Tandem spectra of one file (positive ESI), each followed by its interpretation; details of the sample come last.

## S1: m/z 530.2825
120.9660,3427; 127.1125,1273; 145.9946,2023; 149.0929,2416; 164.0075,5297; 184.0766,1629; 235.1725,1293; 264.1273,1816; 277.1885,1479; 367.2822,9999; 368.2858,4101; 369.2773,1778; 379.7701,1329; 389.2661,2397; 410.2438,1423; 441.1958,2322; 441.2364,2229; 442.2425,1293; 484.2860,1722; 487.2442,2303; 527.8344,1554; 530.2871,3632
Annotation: Fragments: 487.2442 C22H41NaO8P+, 389.2661 C22H38NaO4+, 184.0766 C12H10NO+, 164.0075 C2H8NNaO4P+, 149.0929 C8H14NaO+, 127.1125 C8H15O+. The ion is C24H46NNaO8P+. Likely class: Glycerophospholipids. Eluted at 391 s.

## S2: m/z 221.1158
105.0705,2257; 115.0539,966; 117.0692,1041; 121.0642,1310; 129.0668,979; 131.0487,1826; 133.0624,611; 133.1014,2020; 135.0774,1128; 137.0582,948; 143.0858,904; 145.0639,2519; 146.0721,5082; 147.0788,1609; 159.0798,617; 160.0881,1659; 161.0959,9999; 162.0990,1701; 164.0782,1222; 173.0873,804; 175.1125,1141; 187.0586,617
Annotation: Peaks explained: 161.0959 C11H13O+, 145.0639 C10H9O+, 133.1014 C10H13+, 105.0705 C8H9+. The ion is C13H17O3+. Eluted at 393 s.

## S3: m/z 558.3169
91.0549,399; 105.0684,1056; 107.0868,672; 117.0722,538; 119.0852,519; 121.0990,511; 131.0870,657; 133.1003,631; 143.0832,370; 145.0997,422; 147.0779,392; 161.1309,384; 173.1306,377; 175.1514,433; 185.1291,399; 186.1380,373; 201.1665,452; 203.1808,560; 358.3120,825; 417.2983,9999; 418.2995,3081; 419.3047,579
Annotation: Peaks explained: 417.2983 C26H41O4+, 358.3120 C24H40NO+, 105.0684 C8H9+. The ion is C28H49NO8P+. Likely class: Glycerophospholipids. Eluted at 402 s.

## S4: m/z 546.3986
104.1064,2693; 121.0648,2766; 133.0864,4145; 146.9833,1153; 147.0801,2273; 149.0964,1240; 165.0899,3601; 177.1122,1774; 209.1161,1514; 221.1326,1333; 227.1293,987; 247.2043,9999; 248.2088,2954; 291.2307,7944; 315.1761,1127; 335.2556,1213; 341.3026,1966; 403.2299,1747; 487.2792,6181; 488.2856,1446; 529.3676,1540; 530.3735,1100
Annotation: Fragments: 291.2307 C19H31O2+, 247.2043 C17H27O+. The ion is C29H56NO8+. Eluted at 410 s.

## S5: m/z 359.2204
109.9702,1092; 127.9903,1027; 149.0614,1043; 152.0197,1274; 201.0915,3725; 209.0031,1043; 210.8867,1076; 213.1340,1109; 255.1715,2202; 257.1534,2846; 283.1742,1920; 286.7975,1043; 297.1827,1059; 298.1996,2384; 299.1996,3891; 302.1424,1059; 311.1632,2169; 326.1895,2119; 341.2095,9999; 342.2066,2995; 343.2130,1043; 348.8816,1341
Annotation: Assigned ions: 341.2095 C22H29O3+, 299.1996 C20H27O2+, 201.0915 C13H13O2+. The ion is C22H31O4+. Eluted at 528 s.
Chance of each structure for C22H30O4 [M+H]+: Canrenoic acid, CC12CCC(=O)C=C1C=CC1C2CCC2(C)C1CCC2(O)CCC(=O)O (0.26); other (0.74)

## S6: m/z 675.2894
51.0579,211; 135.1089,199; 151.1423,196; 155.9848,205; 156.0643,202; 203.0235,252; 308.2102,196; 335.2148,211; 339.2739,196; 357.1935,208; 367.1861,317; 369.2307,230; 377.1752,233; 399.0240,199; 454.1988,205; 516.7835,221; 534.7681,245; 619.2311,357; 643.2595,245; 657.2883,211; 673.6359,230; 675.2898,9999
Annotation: Peaks explained: 657.2883 C33H35F2N10O3+, 619.2311 C29H29F2N10O4+. Level 4: C33H36F2N10O4 | [M+H]+. Eluted at 625 s.

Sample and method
Sample origin: Homo sapiens
Instrument: maXis
Sample: material: gastrointestinal mucosal biopsy or stool; method: organic extract, maXis
Dataset: Human dataset
Tags: Human, Gastrointestinal tract
